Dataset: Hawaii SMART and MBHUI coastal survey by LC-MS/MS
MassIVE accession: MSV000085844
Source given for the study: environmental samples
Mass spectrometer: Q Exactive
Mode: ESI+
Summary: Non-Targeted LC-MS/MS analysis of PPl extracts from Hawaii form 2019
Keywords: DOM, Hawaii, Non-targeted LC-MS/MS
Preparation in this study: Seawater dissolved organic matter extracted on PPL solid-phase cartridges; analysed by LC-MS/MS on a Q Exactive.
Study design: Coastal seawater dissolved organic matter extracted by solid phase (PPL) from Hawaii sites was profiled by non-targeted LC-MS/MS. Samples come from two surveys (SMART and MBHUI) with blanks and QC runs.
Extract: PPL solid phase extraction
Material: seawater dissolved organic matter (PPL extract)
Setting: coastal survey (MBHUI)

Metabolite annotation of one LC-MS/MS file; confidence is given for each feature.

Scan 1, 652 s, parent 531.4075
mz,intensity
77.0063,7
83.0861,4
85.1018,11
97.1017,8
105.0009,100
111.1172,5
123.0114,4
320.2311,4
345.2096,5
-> C30H59O5S+; most likely C30H58O5S as [M+H]+. No structure assigned.
Assigned peaks: 77.0063: C2H5OS+ | 85.1018: C6H13+ | 97.1017: C7H13+ | 105.0009: C3H5O2S+ | 111.1172: C8H15+ | 345.2096: C18H33O4S+
Structure candidates for C30H58O5S [M+H]+, most likely first: Didodecyl 3,3'-sulphinylbispropionate, CCCCCCCCCCCCOC(=O)CC[S+]([O-])CCC(=O)OCCCCCCCCCCCC (0.44) | CCCCCCCCCCCCOC(=O)CCSCCC(=O)OCCCCCCC(O)CCCCC (0.04) | CCCCCCCCCCCCOC(=O)CCSCC(O)C(=O)OCCCCCCCCCCCC (0.03) | CCCCCCCCCCCCOC(=O)CCSCCC(=O)OCCCCCCCCCCCCO (in silico) (0.03) | none of these (0.46)

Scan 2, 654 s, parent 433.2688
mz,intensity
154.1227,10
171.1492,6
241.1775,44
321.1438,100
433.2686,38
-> C20H43NaO6P+; most likely C20H43O6P as [M+Na]+. No structure assigned. Likely class: Organic phosphoric acids and derivatives.
Assigned peaks: 241.1775: C12H26NaO3+ | 321.1438: C12H27NaO6P+ | 433.2686: precursor
Structure candidates for C20H43O6P [M+Na]+, most likely first: bis[2-(2-ethylhexoxy)ethyl] hydrogen phosphate, CCCCC(CC)COCCOP(=O)(O)OCCOCC(CC)CCCC (0.11) | none of these (0.89)

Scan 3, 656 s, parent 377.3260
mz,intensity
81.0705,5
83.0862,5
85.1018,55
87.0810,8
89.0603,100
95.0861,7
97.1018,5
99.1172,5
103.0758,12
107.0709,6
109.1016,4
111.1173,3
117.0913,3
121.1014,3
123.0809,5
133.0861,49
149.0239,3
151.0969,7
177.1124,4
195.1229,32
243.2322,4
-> The ion is C21H45O5+.
Assigned peaks: 81.0705: C6H9+ | 83.0862: C6H11+ | 85.1018: C6H13+ | 87.0810: C5H11O+ | 95.0861: C7H11+ | 97.1018: C7H13+ | 99.1172: C7H15+ | 103.0758: C5H11O2+ | 107.0709: C4H11O3+ | 123.0809: C8H11O+ | 151.0969: C6H15O4+ | 195.1229: C8H19O5+ | 243.2322: C15H31O2+

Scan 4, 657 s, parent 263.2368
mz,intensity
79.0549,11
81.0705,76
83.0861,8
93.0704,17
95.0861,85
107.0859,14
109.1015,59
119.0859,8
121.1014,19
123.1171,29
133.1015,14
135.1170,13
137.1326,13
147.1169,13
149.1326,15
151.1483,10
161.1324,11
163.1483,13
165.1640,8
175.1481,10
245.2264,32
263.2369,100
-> The ion is C18H31O+.
Assigned peaks: 79.0549: C6H7+ | 81.0705: C6H9+ | 83.0861: C6H11+ | 93.0704: C7H9+ | 95.0861: C7H11+ | 107.0859: C8H11+ | 109.1015: C8H13+ | 119.0859: C9H11+ | 121.1014: C9H13+ | 123.1171: C9H15+ | 135.1170: C10H15+ | 137.1326: C10H17+ | 147.1169: C11H15+ | 149.1326: C11H17+ | 151.1483: C11H19+ | 161.1324: C12H17+ | 163.1483: C12H19+ | 165.1640: C12H21+ loss of C6H10O | 175.1481: C13H19+ loss of C5H12O | 245.2264: C18H29+ loss of H2O | 263.2369: precursor

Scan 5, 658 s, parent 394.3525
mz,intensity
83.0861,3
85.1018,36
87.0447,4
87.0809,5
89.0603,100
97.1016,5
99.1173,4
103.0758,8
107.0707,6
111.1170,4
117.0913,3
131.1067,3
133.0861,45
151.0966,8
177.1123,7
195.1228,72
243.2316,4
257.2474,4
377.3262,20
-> C21H48NO5+; most likely C21H44O5 as [M+NH4]+. No structure assigned.
Assigned peaks: 85.1018: C6H13+ | 87.0809: C5H11O+ | 97.1016: C7H13+ | 103.0758: C5H11O2+ | 107.0707: C4H11O3+ | 151.0966: C6H15O4+ | 195.1228: C8H19O5+ | 377.3262: C21H45O5+ loss of NH3
Structure candidates for C21H44O5 [M+NH4]+, most likely first: 2-[2-[2-(2-tridecoxyethoxy)ethoxy]ethoxy]ethanol, CCCCCCCCCCCCCOCCOCCOCCOCCO (0.39) | 2-[2-[2-[2-(11-methyldodecoxy)ethoxy]ethoxy]ethoxy]ethanol, CC(C)CCCCCCCCCCOCCOCCOCCOCCO (0.11) | CCCCCCCCCC(C)CCOCCOCCOCCOCCO (in silico) (0.03) | none of these (0.47)

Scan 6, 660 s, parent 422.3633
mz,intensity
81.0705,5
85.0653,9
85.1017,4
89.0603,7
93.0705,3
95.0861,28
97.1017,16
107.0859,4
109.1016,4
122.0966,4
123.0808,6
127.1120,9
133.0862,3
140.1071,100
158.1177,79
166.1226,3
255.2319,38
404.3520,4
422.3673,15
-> C26H48NO3+; most likely C26H47NO3 as [M+H]+. No structure assigned.
Assigned peaks: 81.0705: C6H9+ | 85.0653: C5H9O+ | 95.0861: C7H11+ | 97.1017: C7H13+ | 107.0859: C8H11+ | 109.1016: C8H13+ | 123.0808: C8H11O+ | 127.1120: C8H15O+ | 140.1071: C8H14NO+ | 158.1177: C8H16NO2+ | 255.2319: C16H31O2+ | 422.3673: precursor

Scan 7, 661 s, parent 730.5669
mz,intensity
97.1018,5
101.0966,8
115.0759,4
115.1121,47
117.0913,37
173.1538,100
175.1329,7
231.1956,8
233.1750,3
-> C37H80NO12+; most likely C37H76O12 as [M+NH4]+. No structure assigned.
Assigned peaks: 97.1018: C7H13+ | 101.0966: C6H13O+ | 115.1121: C7H15O+ | 117.0913: C6H13O2+ | 173.1538: C10H21O2+ | 175.1329: C9H19O3+ | 231.1956: C13H27O3+
Structure candidates for C37H76O12 [M+NH4]+, most likely first: CCCCOCC(C)OCC(C)OCC(C)OCC(C)OCC(C)OCC(C)OCC(C)OCC(C)OCC(C)OCC(C)OCC(C)O (0.38) | CCCCOC(C)COC(C)COC(C)COC(C)COC(C)COC(C)COC(C)COC(C)COC(C)COC(C)COC(C)CO (0.13) | CCCCOCCCOCCCOCCCOCCCOCCCOCCCOCCCOCCCOCCCOCCCOCCCO (0.03) | none of these (0.46)

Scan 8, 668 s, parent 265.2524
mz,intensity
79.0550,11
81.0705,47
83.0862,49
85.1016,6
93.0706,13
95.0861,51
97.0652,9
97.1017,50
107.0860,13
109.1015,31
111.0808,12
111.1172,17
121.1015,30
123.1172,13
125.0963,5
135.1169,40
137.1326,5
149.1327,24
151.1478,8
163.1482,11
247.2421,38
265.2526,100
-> The ion is C18H33O+. Likely class: Fatty Acyls.
Assigned peaks: 79.0550: C6H7+ | 81.0705: C6H9+ | 83.0862: C6H11+ | 85.1016: C6H13+ | 93.0706: C7H9+ | 95.0861: C7H11+ | 97.0652: C6H9O+ | 97.1017: C7H13+ | 107.0860: C8H11+ | 109.1015: C8H13+ | 111.0808: C7H11O+ | 111.1172: C8H15+ | 121.1015: C9H13+ | 123.1172: C9H15+ | 125.0963: C8H13O+ | 135.1169: C10H15+ | 137.1326: C10H17+ | 149.1327: C11H17+ | 151.1478: C11H19+ | 163.1482: C12H19+ | 247.2421: C18H31+ loss of H2O | 265.2526: precursor

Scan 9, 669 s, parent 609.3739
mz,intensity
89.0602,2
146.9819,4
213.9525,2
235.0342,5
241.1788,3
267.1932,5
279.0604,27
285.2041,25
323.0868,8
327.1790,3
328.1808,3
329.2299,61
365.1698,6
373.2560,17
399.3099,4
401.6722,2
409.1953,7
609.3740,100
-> Unassigned.

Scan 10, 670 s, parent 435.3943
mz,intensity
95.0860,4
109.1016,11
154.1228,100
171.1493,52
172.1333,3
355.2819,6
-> The ion is C27H51N2O2+.
Assigned peaks: 95.0860: C7H11+ | 109.1016: C8H13+ | 154.1228: C9H16NO+ | 171.1493: C9H19N2O+

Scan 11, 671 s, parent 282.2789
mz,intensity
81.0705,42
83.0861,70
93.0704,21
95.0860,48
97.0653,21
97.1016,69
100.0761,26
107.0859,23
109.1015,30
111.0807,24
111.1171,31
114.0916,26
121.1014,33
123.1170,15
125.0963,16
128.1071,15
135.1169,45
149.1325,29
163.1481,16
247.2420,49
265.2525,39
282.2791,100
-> The ion is C18H36NO+.
Assigned peaks: 81.0705: C6H9+ | 83.0861: C6H11+ | 93.0704: C7H9+ | 95.0860: C7H11+ | 97.0653: C6H9O+ | 97.1016: C7H13+ | 100.0761: C5H10NO+ | 107.0859: C8H11+ | 109.1015: C8H13+ | 111.0807: C7H11O+ | 111.1171: C8H15+ | 114.0916: C6H12NO+ | 121.1014: C9H13+ | 123.1170: C9H15+ | 125.0963: C8H13O+ | 128.1071: C7H14NO+ | 135.1169: C10H15+ | 149.1325: C11H17+ | 247.2420: C18H31+ loss of H2O + NH3 | 265.2525: C18H33O+ loss of NH3 | 282.2791: precursor

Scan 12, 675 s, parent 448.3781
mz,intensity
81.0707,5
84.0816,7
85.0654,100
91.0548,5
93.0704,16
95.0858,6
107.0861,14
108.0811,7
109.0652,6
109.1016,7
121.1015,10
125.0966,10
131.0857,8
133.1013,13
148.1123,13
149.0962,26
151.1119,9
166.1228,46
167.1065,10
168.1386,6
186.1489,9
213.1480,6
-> The ion is C28H50NO3+.
Assigned peaks: 81.0707: C6H9+ | 84.0816: C5H10N+ | 85.0654: C5H9O+ | 91.0548: C7H7+ | 93.0704: C7H9+ | 95.0858: C7H11+ | 107.0861: C8H11+ | 108.0811: C7H10N+ | 109.0652: C7H9O+ | 109.1016: C8H13+ | 121.1015: C9H13+ | 125.0966: C8H13O+ | 131.0857: C10H11+ | 148.1123: C10H14N+ | 149.0962: C10H13O+ | 151.1119: C10H15O+ | 166.1228: C10H16NO+ | 167.1065: C10H15O2+ | 168.1386: C10H18NO+ | 186.1489: C10H20NO2+

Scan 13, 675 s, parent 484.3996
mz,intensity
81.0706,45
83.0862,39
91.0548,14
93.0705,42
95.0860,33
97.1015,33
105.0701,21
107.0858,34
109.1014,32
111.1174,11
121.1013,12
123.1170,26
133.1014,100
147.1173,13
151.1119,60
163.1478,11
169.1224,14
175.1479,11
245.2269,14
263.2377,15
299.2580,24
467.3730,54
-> C28H54NO5+; most likely C28H50O5 as [M+NH4]+. No structure assigned. Likely class: Fatty Acyls.
Assigned peaks: 81.0706: C6H9+ | 83.0862: C6H11+ | 91.0548: C7H7+ | 93.0705: C7H9+ | 95.0860: C7H11+ | 97.1015: C7H13+ | 105.0701: C8H9+ | 107.0858: C8H11+ | 109.1014: C8H13+ | 111.1174: C8H15+ | 121.1013: C9H13+ | 123.1170: C9H15+ | 147.1173: C11H15+ | 151.1119: C10H15O+ | 163.1478: C12H19+ | 169.1224: C10H17O2+ | 175.1479: C13H19+ | 245.2269: C18H29+ | 263.2377: C18H31O+

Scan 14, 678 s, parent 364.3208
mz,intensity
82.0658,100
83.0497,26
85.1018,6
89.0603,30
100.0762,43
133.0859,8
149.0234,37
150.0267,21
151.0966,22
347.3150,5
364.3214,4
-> The ion is C23H42NO2+.
Assigned peaks: 82.0658: C5H8N+ | 83.0497: C5H7O+ | 85.1018: C6H13+ | 100.0762: C5H10NO+ | 364.3214: precursor

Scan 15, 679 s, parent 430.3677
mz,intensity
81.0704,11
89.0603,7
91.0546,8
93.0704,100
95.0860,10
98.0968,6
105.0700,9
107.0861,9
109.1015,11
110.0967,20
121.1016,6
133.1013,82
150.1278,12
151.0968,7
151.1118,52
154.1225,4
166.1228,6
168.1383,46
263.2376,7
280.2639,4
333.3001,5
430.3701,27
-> The ion is C28H48NO2+.
Assigned peaks: 81.0704: C6H9+ | 91.0546: C7H7+ | 93.0704: C7H9+ | 95.0860: C7H11+ | 98.0968: C6H12N+ | 105.0700: C8H9+ | 107.0861: C8H11+ | 109.1015: C8H13+ | 110.0967: C7H12N+ | 121.1016: C9H13+ | 150.1278: C10H16N+ | 151.1118: C10H15O+ | 154.1225: C9H16NO+ | 166.1228: C10H16NO+ | 168.1383: C10H18NO+ | 263.2376: C18H31O+ | 280.2639: C18H34NO+ | 430.3701: precursor

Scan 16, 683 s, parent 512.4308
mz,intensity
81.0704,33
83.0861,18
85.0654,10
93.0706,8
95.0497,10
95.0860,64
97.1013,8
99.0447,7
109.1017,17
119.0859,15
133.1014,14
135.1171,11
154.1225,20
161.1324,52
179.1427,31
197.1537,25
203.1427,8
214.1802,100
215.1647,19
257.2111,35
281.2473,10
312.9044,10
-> The ion is C30H58NO5+.
Assigned peaks: 81.0704: C6H9+ | 83.0861: C6H11+ | 85.0654: C5H9O+ | 93.0706: C7H9+ | 95.0497: C6H7O+ | 95.0860: C7H11+ | 97.1013: C7H13+ | 99.0447: C5H7O2+ | 109.1017: C8H13+ | 119.0859: C9H11+ | 135.1171: C10H15+ | 154.1225: C9H16NO+ | 161.1324: C12H17+ | 179.1427: C12H19O+ | 197.1537: C12H21O2+ | 214.1802: C12H24NO2+ | 215.1647: C12H23O3+ | 257.2111: C15H29O3+

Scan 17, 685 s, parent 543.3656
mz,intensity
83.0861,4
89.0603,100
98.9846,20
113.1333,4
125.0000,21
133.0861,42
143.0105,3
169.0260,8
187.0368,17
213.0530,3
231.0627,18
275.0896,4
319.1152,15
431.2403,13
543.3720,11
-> C26H56O9P+; most likely C26H55O9P as [M+H]+. No structure assigned.
Assigned peaks: 89.0603: C4H9O2+ | 98.9846: H4O4P+ | 113.1333: C8H17+ | 125.0000: C2H6O4P+ | 169.0260: C4H10O5P+ | 187.0368: C4H12O6P+ | 231.0627: C6H16O7P+ | 275.0896: C8H20O8P+ | 319.1152: C10H24O9P+ | 543.3720: precursor
Structure candidates for C26H55O9P [M+H]+, most likely first: CCCCCCCCCCCCCCCCOCCOCCOCCOCCOCCOP(=O)(O)O (0.30) | CCCCCCCCOCCOCCOCCOCCOCCOP(=O)(O)OCCCCCCCC (in silico) (0.03) | none of these (0.67)

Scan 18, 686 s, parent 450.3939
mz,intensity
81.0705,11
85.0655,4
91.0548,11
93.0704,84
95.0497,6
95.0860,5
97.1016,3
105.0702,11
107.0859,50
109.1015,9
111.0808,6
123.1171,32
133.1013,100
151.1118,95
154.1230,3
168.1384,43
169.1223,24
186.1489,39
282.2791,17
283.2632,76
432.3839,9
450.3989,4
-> The ion is C28H52NO3+.
Assigned peaks: 81.0705: C6H9+ | 85.0655: C5H9O+ | 91.0548: C7H7+ | 93.0704: C7H9+ | 95.0497: C6H7O+ | 95.0860: C7H11+ | 105.0702: C8H9+ | 107.0859: C8H11+ | 109.1015: C8H13+ | 111.0808: C7H11O+ | 123.1171: C9H15+ | 151.1118: C10H15O+ | 168.1384: C10H18NO+ | 169.1223: C10H17O2+ | 186.1489: C10H20NO2+ | 282.2791: C18H36NO+ | 283.2632: C18H35O2+ | 432.3839: C28H50NO2+ loss of H2O | 450.3989: precursor

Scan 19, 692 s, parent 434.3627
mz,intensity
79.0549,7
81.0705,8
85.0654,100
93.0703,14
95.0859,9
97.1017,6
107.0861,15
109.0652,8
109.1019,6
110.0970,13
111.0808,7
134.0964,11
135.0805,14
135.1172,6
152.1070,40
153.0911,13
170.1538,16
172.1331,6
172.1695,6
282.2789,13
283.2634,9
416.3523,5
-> C27H48NO3+; most likely C27H47NO3 as [M+H]+. No structure assigned.
Assigned peaks: 79.0549: C6H7+ | 81.0705: C6H9+ | 85.0654: C5H9O+ | 93.0703: C7H9+ | 95.0859: C7H11+ | 97.1017: C7H13+ | 107.0861: C8H11+ | 109.0652: C7H9O+ | 109.1019: C8H13+ | 110.0970: C7H12N+ | 111.0808: C7H11O+ | 134.0964: C9H12N+ | 135.0805: C9H11O+ | 135.1172: C10H15+ | 152.1070: C9H14NO+ | 153.0911: C9H13O2+ | 170.1538: C10H20NO+ | 172.1331: C9H18NO2+ | 172.1695: C10H22NO+ | 283.2634: C18H35O2+ | 416.3523: C27H46NO2+ loss of H2O

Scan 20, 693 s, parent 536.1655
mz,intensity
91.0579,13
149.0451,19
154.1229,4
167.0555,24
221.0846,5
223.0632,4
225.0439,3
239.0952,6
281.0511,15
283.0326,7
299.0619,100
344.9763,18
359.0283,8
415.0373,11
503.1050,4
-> Not annotated.
